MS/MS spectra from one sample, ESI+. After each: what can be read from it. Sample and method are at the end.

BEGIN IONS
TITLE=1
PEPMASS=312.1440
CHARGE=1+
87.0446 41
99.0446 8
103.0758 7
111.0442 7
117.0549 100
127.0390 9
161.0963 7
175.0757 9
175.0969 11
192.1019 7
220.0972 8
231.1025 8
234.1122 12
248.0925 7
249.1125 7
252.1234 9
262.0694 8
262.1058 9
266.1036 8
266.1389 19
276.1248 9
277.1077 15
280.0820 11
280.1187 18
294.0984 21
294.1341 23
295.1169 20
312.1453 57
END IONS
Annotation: Ion formula C15H22NO6+; adduct and structure open. Confidence 1.00. tR 203 s.
Assigned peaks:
  312.1453 C15H22NO6+ precursor
  294.1341 C15H20NO5+ loss of H2O
  280.1187 C14H18NO5+ loss of CH4O
  277.1077 C15H17O5+ loss of H2O + NH3
  266.1389 C14H20NO4+ loss of CH2O2
  266.1036 C13H16NO5+ loss of C2H6O
  252.1234 C13H18NO4+ loss of C2H4O2
  249.1125 C14H17O4+ loss of CH5NO2
  248.0925 C13H14NO4+ loss of C2H8O2
  234.1122 C13H16NO3+ loss of C2H6O3
  231.1025 C14H15O3+ loss of CH7NO3
  220.0972 C12H14NO3+ loss of C3H8O3
  192.1019 C11H14NO2+
  175.0969 C8H15O4+
  175.0757 C11H11O2+
  161.0963 C11H13O+
  127.0390 C6H7O3+
  117.0549 C5H9O3+
  111.0442 C6H7O2+
  103.0758 C5H11O2+
  99.0446 C5H7O2+
  87.0446 C4H7O2+

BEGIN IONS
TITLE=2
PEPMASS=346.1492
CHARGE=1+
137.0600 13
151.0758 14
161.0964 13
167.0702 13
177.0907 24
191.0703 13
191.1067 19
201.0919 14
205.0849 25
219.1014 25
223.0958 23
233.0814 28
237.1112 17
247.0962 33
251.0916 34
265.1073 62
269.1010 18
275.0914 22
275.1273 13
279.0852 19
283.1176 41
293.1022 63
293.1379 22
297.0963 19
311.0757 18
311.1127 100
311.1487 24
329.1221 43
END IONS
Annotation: Likely formula C15H20O8 ([M+NH4]+, ion C15H24NO8+). Confidence 0.97. tR 204 s.
Assigned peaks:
  311.1127 C15H19O7+ loss of H2O + NH3
  293.1022 C15H17O6+ loss of 2 H2O + NH3
  283.1176 C14H19O6+ loss of CH5NO2
  275.0914 C15H15O5+ loss of H9NO3
  265.1073 C14H17O5+ loss of CH7NO3
  251.0916 C13H15O5+ loss of C2H9NO3
  247.0962 C14H15O4+ loss of CH9NO4
  233.0814 C13H13O4+
  219.1014 C13H15O3+
  201.0919 C13H13O2+
  191.1067 C12H15O2+
  177.0907 C11H13O2+
  167.0702 C9H11O3+
  161.0964 C11H13O+
  151.0758 C9H11O2+
  137.0600 C8H9O2+

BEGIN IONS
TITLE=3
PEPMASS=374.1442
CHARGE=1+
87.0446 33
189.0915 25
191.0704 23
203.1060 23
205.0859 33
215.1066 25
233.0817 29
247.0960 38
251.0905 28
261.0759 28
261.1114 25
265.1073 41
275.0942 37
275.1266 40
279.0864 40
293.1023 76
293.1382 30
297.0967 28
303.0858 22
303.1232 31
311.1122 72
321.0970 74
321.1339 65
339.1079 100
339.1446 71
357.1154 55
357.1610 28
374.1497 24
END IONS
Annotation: Likely formula C16H20O9 ([M+NH4]+, ion C16H24NO9+). Confidence 0.97. tR 207 s.
Assigned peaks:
  374.1497 C16H24NO9+ precursor
  339.1079 C16H19O8+ loss of H2O + NH3
  321.0970 C16H17O7+ loss of 2 H2O + NH3
  311.1122 C15H19O7+ loss of CH5NO2
  297.0967 C14H17O7+ loss of C2H7NO2
  293.1023 C15H17O6+ loss of CH7NO3
  279.0864 C14H15O6+ loss of C2H9NO3
  265.1073 C14H17O5+
  261.0759 C14H13O5+
  233.0817 C13H13O4+
  215.1066 C14H15O2+
  205.0859 C12H13O3+
  191.0704 C11H11O3+
  189.0915 C12H13O2+
  87.0446 C4H7O2+

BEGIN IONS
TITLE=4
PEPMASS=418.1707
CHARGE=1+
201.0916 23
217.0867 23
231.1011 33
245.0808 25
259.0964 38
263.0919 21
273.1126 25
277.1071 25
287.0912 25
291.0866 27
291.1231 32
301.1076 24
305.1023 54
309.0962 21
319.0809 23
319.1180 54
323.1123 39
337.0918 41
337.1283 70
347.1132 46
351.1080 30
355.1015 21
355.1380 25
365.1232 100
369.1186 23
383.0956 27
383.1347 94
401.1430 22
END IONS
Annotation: Likely formula C18H24O10 ([M+NH4]+, ion C18H28NO10+). Confidence 0.93. tR 215 s.
Assigned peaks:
  383.1347 C18H23O9+ loss of H2O + NH3
  369.1186 C17H21O9+ loss of CH7NO
  365.1232 C18H21O8+ loss of 2 H2O + NH3
  351.1080 C17H19O8+ loss of CH9NO2
  347.1132 C18H19O7+ loss of H9NO3
  337.1283 C17H21O7+ loss of CH7NO3
  337.0918 C16H17O8+ loss of C2H11NO2
  323.1123 C16H19O7+ loss of C2H9NO3
  319.1180 C17H19O6+ loss of CH9NO4
  319.0809 C16H15O7+ loss of C2H13NO3
  305.1023 C16H17O6+
  301.1076 C17H17O5+
  291.1231 C16H19O5+
  291.0866 C15H15O6+
  287.0912 C16H15O5+
  277.1071 C15H17O5+
  273.1126 C16H17O4+
  259.0964 C15H15O4+
  217.0867 C13H13O3+
  201.0916 C13H13O2+

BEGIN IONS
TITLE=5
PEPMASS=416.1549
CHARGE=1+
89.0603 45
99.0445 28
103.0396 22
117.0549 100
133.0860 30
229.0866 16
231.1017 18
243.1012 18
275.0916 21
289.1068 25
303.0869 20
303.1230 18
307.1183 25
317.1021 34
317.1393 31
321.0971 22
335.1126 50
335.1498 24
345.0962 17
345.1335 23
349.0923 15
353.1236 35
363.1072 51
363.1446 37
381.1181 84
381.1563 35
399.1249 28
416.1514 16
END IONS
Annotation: Likely formula C18H22O10 ([M+NH4]+, ion C18H26NO10+). Confidence 0.95. tR 206 s.
Assigned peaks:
  416.1514 C18H26NO10+ precursor
  381.1181 C18H21O9+ loss of H2O + NH3
  363.1072 C18H19O8+ loss of 2 H2O + NH3
  353.1236 C17H21O8+ loss of CH5NO2
  349.0923 C17H17O8+ loss of CH9NO2
  335.1126 C17H19O7+ loss of CH7NO3
  321.0971 C16H17O7+ loss of C2H9NO3
  317.1021 C17H17O6+ loss of CH9NO4
  307.1183 C16H19O6+
  303.1230 C17H19O5+
  303.0869 C16H15O6+
  289.1068 C16H17O5+
  275.0916 C15H15O5+
  243.1012 C15H15O3+
  231.1017 C14H15O3+
  133.0860 C6H13O3+
  117.0549 C5H9O3+
  103.0396 C4H7O3+
  99.0445 C5H7O2+
  89.0603 C4H9O2+

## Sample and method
MS platform: Q Exactive
Run details: method: acidic mobile phase; run type: pooled QC
Study: 2D-DOM I
